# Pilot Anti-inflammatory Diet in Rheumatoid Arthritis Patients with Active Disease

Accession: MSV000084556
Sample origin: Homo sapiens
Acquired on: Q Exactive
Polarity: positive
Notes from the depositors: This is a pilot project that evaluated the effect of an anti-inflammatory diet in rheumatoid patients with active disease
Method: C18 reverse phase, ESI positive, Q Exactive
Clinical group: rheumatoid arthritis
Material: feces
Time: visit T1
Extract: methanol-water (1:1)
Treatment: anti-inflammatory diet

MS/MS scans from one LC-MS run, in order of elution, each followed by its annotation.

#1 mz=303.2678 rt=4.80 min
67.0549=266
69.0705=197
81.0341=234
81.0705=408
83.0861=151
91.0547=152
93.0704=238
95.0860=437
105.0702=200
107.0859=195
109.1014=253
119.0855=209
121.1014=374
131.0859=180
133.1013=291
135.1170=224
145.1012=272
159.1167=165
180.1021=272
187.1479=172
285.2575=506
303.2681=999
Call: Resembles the [M+H-H2O]+ spectrum of FA 18:3 (m/z 261.2213); the precursor differs by +C3H6. That gives C21H35O+. Most simply C3H6 more (longer chain), position undetermined. The link is tentative.
Peak assignments: 303.2681 precursor | 285.2575 C21H33+ | 187.1479 C14H19+ | 159.1167 C12H15+ | 145.1012 C11H13+ | 135.1170 C10H15+ | 133.1013 C10H13+ | 131.0859 C10H11+ | 121.1014 C9H13+ | 119.0855 C9H11+ | 109.1014 C8H13+ | 107.0859 C8H11+ | 105.0702 C8H9+ | 95.0860 C7H11+ | 93.0704 C7H9+ | 91.0547 C7H7+ | 83.0861 C6H11+ | 81.0705 C6H9+ | 69.0705 C5H9+ | 67.0549 C5H7+

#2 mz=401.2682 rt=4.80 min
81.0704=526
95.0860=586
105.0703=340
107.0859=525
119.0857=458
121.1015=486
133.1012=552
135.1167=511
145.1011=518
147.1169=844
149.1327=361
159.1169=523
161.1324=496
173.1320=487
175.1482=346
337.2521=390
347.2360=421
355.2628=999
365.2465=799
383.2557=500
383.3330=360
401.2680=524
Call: Level 3: related to the [M+H-2H2O]+ ion of Muricholic acid, CC(CCC(=O)O)C1CCC2C3C(O)C(O)C4CC(O)CCC4(C)C3CCC12C, with +CO (+27.9949 Da). That gives C25H37O4+. The link is tentative.
Peak assignments: 401.2680 precursor | 365.2465 C25H33O2+ | 355.2628 C24H35O2+ | 347.2360 C25H31O+ | 337.2521 C24H33O+ | 175.1482 C13H19+ | 173.1320 C13H17+ | 161.1324 C12H17+ | 159.1169 C12H15+ | 149.1327 C11H17+ | 147.1169 C11H15+ | 145.1011 C11H13+ | 135.1167 C10H15+ | 133.1012 C10H13+ | 121.1015 C9H13+ | 119.0857 C9H11+ | 107.0859 C8H11+ | 105.0703 C8H9+ | 95.0860 C7H11+ | 81.0704 C6H9+

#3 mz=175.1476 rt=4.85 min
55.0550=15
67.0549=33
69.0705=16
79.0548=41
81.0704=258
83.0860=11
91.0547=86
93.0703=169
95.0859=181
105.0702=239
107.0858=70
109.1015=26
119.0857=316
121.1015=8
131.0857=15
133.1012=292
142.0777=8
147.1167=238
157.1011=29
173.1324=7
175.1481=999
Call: Composition C13H19+; not identified further. Estimated probability 1.00.
Peak assignments: 175.1481 precursor | 147.1167 C11H15+ | 133.1012 C10H13+ | 131.0857 C10H11+ | 119.0857 C9H11+ | 109.1015 C8H13+ | 107.0858 C8H11+ | 105.0702 C8H9+ | 95.0859 C7H11+ | 93.0703 C7H9+ | 91.0547 C7H7+ | 81.0704 C6H9+ | 79.0548 C6H7+ | 69.0705 C5H9+ | 67.0549 C5H7+ | 55.0550 C4H7+

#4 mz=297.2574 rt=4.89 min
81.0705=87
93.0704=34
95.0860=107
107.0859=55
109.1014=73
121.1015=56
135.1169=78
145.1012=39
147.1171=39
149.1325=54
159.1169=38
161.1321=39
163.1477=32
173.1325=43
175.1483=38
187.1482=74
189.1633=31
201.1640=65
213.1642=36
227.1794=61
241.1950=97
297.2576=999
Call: Composition C22H33+; not identified further. Estimated probability 0.94.
Peak assignments: 297.2576 precursor | 241.1950 C18H25+ | 227.1794 C17H23+ | 213.1642 C16H21+ | 201.1640 C15H21+ | 189.1633 C14H21+ | 187.1482 C14H19+ | 175.1483 C13H19+ | 173.1325 C13H17+ | 163.1477 C12H19+ | 161.1321 C12H17+ | 159.1169 C12H15+ | 149.1325 C11H17+ | 147.1171 C11H15+ | 145.1012 C11H13+ | 135.1169 C10H15+ | 121.1015 C9H13+ | 109.1014 C8H13+ | 107.0859 C8H11+ | 95.0860 C7H11+ | 93.0704 C7H9+ | 81.0705 C6H9+

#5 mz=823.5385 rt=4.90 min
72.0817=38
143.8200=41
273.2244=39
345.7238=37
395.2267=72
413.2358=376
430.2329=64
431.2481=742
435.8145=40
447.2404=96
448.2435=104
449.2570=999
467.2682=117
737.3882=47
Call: No confident match or formula.

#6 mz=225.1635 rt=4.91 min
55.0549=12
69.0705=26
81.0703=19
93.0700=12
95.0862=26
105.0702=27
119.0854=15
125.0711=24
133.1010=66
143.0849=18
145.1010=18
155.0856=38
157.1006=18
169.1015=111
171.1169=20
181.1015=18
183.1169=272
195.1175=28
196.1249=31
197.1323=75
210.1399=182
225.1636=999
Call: Composition C17H21+; not identified further. Estimated probability 1.00.
Peak assignments: 225.1636 precursor | 210.1399 C16H18+• | 197.1323 C15H17+ | 196.1249 C15H16+• | 195.1175 C15H15+ | 183.1169 C14H15+ | 181.1015 C14H13+ | 171.1169 C13H15+ | 169.1015 C13H13+ | 157.1006 C12H13+ | 155.0856 C12H11+ | 145.1010 C11H13+ | 143.0849 C11H11+ | 133.1010 C10H13+ | 119.0854 C9H11+ | 105.0702 C8H9+ | 95.0862 C7H11+ | 93.0700 C7H9+ | 81.0703 C6H9+ | 69.0705 C5H9+ | 55.0549 C4H7+

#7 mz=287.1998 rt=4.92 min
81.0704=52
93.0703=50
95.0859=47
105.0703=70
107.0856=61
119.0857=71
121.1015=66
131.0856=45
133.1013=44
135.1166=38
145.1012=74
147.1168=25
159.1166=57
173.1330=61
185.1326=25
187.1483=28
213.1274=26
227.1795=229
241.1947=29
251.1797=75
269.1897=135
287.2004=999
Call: Composition C19H27O2+; not identified further. Estimated probability 1.00.
Peak assignments: 287.2004 precursor | 269.1897 C19H25O+ | 251.1797 C19H23+ | 241.1947 C18H25+ | 227.1795 C17H23+ | 213.1274 C15H17O+ | 187.1483 C14H19+ | 185.1326 C14H17+ | 173.1330 C13H17+ | 159.1166 C12H15+ | 147.1168 C11H15+ | 145.1012 C11H13+ | 135.1166 C10H15+ | 133.1013 C10H13+ | 131.0856 C10H11+ | 121.1015 C9H13+ | 119.0857 C9H11+ | 107.0856 C8H11+ | 105.0703 C8H9+ | 95.0859 C7H11+ | 93.0703 C7H9+ | 81.0704 C6H9+

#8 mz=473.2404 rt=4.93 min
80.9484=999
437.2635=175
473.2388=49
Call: Unknown.

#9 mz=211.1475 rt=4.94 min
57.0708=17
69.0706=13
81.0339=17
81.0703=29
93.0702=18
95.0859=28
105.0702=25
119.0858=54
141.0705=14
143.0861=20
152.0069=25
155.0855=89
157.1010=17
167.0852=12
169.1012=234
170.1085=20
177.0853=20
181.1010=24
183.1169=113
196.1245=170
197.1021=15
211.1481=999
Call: Composition C16H19+; not identified further. Estimated probability 1.00.
Peak assignments: 211.1481 precursor | 196.1245 C15H16+• | 183.1169 C14H15+ | 181.1010 C14H13+ | 169.1012 C13H13+ | 167.0852 C13H11+ | 157.1010 C12H13+ | 155.0855 C12H11+ | 143.0861 C11H11+ | 141.0705 C11H9+ | 119.0858 C9H11+ | 105.0702 C8H9+ | 95.0859 C7H11+ | 93.0702 C7H9+ | 81.0703 C6H9+ | 69.0706 C5H9+ | 57.0708 C4H9+

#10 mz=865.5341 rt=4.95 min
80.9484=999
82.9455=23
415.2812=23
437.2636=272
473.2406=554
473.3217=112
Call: No annotation.

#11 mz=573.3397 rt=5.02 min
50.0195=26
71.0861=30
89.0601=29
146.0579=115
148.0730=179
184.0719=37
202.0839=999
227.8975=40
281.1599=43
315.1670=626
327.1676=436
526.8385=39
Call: Not annotated.

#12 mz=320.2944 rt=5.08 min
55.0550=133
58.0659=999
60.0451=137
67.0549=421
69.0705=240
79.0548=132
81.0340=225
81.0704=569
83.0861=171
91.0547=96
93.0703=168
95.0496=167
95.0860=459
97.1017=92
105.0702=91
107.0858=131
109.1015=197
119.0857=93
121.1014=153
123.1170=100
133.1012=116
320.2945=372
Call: Composition C21H38NO+; not identified further. Estimated probability 0.98.
Peak assignments: 320.2945 precursor | 133.1012 C10H13+ | 123.1170 C9H15+ | 121.1014 C9H13+ | 119.0857 C9H11+ | 109.1015 C8H13+ | 107.0858 C8H11+ | 105.0702 C8H9+ | 97.1017 C7H13+ | 95.0860 C7H11+ | 95.0496 C6H7O+ | 93.0703 C7H9+ | 91.0547 C7H7+ | 83.0861 C6H11+ | 81.0704 C6H9+ | 81.0340 C5H5O+ | 79.0548 C6H7+ | 69.0705 C5H9+ | 67.0549 C5H7+ | 60.0451 C2H6NO+ | 58.0659 C3H8N+ | 55.0550 C4H7+

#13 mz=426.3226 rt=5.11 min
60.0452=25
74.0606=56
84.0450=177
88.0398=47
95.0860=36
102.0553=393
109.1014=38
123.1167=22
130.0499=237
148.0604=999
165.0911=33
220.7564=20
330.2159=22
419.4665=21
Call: C24H44NO5+; most likely C24H43NO5 as [M+H]+. No structure assigned. Class: Carboxylic acids and derivatives. Estimated probability 0.99.
Peak assignments: 148.0604 C5H10NO4+ | 130.0499 C5H8NO3+ | 102.0553 C4H8NO2+ | 88.0398 C3H6NO2+ | 84.0450 C4H6NO+ | 74.0606 C3H8NO+

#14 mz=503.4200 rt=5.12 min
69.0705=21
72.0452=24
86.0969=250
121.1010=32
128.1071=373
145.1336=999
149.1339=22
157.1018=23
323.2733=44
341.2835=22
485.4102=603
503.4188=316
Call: C31H55N2O3+; most likely C31H54N2O3 as [M+H]+. No structure assigned. Estimated probability 0.95.
Peak assignments: 503.4188 precursor | 485.4102 C31H53N2O2+ | 145.1336 C7H17N2O+ | 128.1071 C7H14NO+ | 86.0969 C5H12N+
Ranked candidates for C31H54N2O3 [M+H]+: CC(=O)NCCCCCNC(=O)CCC(C)C1CCC2C3CCC4CC(O)CCC4(C)C3CCC12C (in silico) (20%) | none of these (80%)

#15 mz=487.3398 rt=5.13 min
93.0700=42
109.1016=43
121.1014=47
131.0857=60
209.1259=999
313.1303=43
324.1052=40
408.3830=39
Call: No annotation.

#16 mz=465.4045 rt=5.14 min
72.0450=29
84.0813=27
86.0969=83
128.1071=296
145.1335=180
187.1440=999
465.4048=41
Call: Ion C28H53N2O3+; neutral C28H52N2O3, RDBE 4; structure open.
Peak assignments: 465.4048 precursor | 187.1440 C9H19N2O2+ | 145.1335 C7H17N2O+ | 128.1071 C7H14NO+ | 86.0969 C5H12N+

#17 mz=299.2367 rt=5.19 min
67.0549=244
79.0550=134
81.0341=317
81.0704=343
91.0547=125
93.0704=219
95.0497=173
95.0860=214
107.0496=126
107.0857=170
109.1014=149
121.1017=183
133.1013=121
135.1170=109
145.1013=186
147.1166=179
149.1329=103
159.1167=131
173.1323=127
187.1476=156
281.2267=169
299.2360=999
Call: Composition C21H31O+; not identified further. Estimated probability 0.99.
Peak assignments: 299.2360 precursor | 281.2267 C21H29+ | 187.1476 C14H19+ | 173.1323 C13H17+ | 159.1167 C12H15+ | 149.1329 C11H17+ | 147.1166 C11H15+ | 145.1013 C11H13+ | 135.1170 C10H15+ | 133.1013 C10H13+ | 121.1017 C9H13+ | 109.1014 C8H13+ | 107.0857 C8H11+ | 107.0496 C7H7O+ | 95.0860 C7H11+ | 95.0497 C6H7O+ | 93.0704 C7H9+ | 91.0547 C7H7+ | 81.0704 C6H9+ | 81.0341 C5H5O+ | 79.0550 C6H7+ | 67.0549 C5H7+

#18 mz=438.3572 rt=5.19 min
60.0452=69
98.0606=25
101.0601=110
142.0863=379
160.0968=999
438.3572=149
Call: Composition C26H48NO4+; not identified further. Estimated probability 0.99.
Peak assignments: 438.3572 precursor | 160.0968 C7H14NO3+ | 142.0863 C7H12NO2+ | 101.0601 C5H9O2+ | 60.0452 C2H6NO+

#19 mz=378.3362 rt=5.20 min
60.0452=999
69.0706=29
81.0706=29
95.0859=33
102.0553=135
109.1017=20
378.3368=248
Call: Composition C24H44NO2+; not identified further. Estimated probability 0.98.
Peak assignments: 378.3368 precursor | 102.0553 C4H8NO2+ | 60.0452 C2H6NO+

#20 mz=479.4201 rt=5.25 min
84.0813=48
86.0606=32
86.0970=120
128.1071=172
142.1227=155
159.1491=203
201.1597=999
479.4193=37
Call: Ion formula probably C29H55N2O3+. Estimated probability 0.72.
Peak assignments: 479.4193 precursor | 201.1597 C10H21N2O2+ | 159.1491 C8H19N2O+ | 142.1227 C8H16NO+ | 128.1071 C7H14NO+ | 86.0970 C5H12N+ | 84.0813 C5H10N+

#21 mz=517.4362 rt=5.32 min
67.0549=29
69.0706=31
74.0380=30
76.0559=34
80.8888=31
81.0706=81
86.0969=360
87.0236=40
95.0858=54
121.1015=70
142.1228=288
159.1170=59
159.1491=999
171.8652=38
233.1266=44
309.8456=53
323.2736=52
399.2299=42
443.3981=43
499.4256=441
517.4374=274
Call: C32H57N2O3+; most likely C32H56N2O3 as [M+H]+. No structure assigned. Estimated probability 0.89.
Peak assignments: 517.4374 precursor | 499.4256 C32H55N2O2+ | 159.1491 C8H19N2O+ | 159.1170 C12H15+ | 142.1228 C8H16NO+ | 121.1015 C9H13+ | 95.0858 C7H11+ | 86.0969 C5H12N+ | 81.0706 C6H9+
Ranked candidates for C32H56N2O3 [M+H]+: CCC(=O)NCCCCCNC(=O)CCC(C)C1CCC2C3CCC4CC(O)CCC4(C)C3CCC12C (in silico) (14%) | COC1CCC2(C)C(CCC3C2CCC2(C)C(C(C)CCC(=O)NCCCCCNC(C)=O)CCC32)C1 (in silico) (3%) | none of these (83%)

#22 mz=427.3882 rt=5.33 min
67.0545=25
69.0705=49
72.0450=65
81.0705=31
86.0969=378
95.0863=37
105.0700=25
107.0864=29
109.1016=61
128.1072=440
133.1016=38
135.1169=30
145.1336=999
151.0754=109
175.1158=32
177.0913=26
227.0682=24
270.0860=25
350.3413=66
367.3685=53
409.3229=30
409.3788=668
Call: C25H51N2O3+; most likely C25H50N2O3 as [M+H]+. No structure assigned. Estimated probability 0.97.
Peak assignments: 409.3788 C25H49N2O2+ | 367.3685 C23H47N2O+ | 350.3413 C23H44NO+ | 151.0754 C9H11O2+ | 145.1336 C7H17N2O+ | 128.1072 C7H14NO+ | 109.1016 C8H13+ | 86.0969 C5H12N+ | 72.0450 C3H6NO+ | 69.0705 C5H9+
Ranked candidates for C25H50N2O3 [M+H]+: CCCCCCC(O)CCCCCCCCCCC(=O)NCCCCCNC(C)=O (in silico) (13%) | none of these (87%)

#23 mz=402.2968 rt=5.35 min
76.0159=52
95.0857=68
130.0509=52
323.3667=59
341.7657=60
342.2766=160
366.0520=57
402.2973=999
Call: Composition C23H41NNaO3+; not identified further. This ion alone may not settle the call. Estimated probability 0.94.
Peak assignments: 402.2973 precursor | 342.2766 C21H37NNaO+ | 130.0509 C5H8NO3+ | 95.0857 C7H11+ | 76.0159 C3H3NNa+

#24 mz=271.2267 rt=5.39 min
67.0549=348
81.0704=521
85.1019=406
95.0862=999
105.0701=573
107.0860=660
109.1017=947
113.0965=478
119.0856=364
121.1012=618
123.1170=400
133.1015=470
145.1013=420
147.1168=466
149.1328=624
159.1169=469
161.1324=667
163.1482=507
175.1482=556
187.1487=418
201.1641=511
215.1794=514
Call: Composition C16H31O3+; not identified further. Estimated probability 0.98.
Peak assignments: 201.1641 C15H21+ | 187.1487 C14H19+ | 175.1482 C13H19+ | 149.1328 C11H17+ | 147.1168 C11H15+ | 145.1013 C11H13+ | 133.1015 C10H13+ | 123.1170 C9H15+ | 121.1012 C9H13+ | 119.0856 C9H11+ | 113.0965 C7H13O+ | 109.1017 C8H13+ | 107.0860 C8H11+ | 105.0701 C8H9+ | 95.0862 C7H11+ | 85.1019 C6H13+ | 81.0704 C6H9+ | 67.0549 C5H7+

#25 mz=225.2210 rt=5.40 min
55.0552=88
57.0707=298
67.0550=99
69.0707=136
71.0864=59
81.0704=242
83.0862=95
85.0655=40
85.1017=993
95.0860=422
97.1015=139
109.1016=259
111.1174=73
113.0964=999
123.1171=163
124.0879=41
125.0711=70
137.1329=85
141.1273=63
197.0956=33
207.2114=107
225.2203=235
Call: Composition C15H29O+; not identified further. Estimated probability 0.99.
Peak assignments: 225.2203 precursor | 207.2114 C15H27+ | 141.1273 C9H17O+ | 137.1329 C10H17+ | 123.1171 C9H15+ | 113.0964 C7H13O+ | 111.1174 C8H15+ | 109.1016 C8H13+ | 97.1015 C7H13+ | 95.0860 C7H11+ | 85.1017 C6H13+ | 83.0862 C6H11+ | 81.0704 C6H9+ | 71.0864 C5H11+ | 69.0707 C5H9+ | 67.0550 C5H7+ | 57.0707 C4H9+ | 55.0552 C4H7+
